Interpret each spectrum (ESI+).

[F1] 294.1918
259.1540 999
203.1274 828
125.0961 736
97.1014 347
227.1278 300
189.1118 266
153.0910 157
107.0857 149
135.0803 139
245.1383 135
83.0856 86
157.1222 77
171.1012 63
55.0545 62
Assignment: Peaks explained: 259.1540 C13H23O5+, 227.1278 C12H19O4+, 203.1274 C10H19O4+, 97.1014 C7H13+. Likely formula C13H24O6 ([M+NH4]+, ion C13H28NO6+). Observed at 5.7 min.
Candidates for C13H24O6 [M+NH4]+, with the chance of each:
- 9-O-(2,3-dihydroxypropyl) 1-O-methyl nonanedioate, COC(=O)CCCCCCCC(=O)OCC(O)CO (in silico) 9%
- COC(=O)CCCCCCCC(=O)OC(CO)CO (in silico) 3%
- none of these 88%

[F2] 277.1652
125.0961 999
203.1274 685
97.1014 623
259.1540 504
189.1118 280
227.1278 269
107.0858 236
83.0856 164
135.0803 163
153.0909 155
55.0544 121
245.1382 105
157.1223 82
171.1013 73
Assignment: Fragment formulas: 259.1540 C13H23O5+, 203.1274 C10H19O4+, 189.1118 C9H17O4+, 97.1014 C7H13+. Likely formula C13H24O6 ([M+H]+, ion C13H25O6+). Observed at 5.7 min.
Candidates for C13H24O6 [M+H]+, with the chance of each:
- 9-O-(2,3-dihydroxypropyl) 1-O-methyl nonanedioate, COC(=O)CCCCCCCC(=O)OCC(O)CO (in silico) 14%
- none of these 86%

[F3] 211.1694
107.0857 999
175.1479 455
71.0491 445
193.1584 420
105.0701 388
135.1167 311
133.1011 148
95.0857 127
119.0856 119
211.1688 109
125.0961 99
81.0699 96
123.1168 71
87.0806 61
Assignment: Assigned ions: 193.1584 C13H21O+, 175.1479 C13H19+, 107.0857 C8H11+, 71.0491 C4H7O+. Ion formula C13H23O2+; adduct and structure open. Observed at 5.7 min.

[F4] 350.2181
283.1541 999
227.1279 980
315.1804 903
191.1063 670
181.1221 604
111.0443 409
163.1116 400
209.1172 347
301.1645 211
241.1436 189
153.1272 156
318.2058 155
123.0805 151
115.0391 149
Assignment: Likely formula C16H28O7 ([M+NH4]+, ion C16H32NO7+). Observed at 5.8 min.

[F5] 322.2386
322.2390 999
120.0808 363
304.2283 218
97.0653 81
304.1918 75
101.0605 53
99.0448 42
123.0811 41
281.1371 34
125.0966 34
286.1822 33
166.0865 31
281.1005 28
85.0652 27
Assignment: Likely formula C19H31NO3 ([M+H]+, ion C19H32NO3+). Observed at 5.8 min.

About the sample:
Listed for the study as a whole: environmental samples, Synechococcus
MS platform: Q Exactive
Method: positive mode, Q Exactive, MS2 DDA
Material: Synechococcus algae extract only
Project: DOM LCMS Interlab Ring Trial - Lab 2
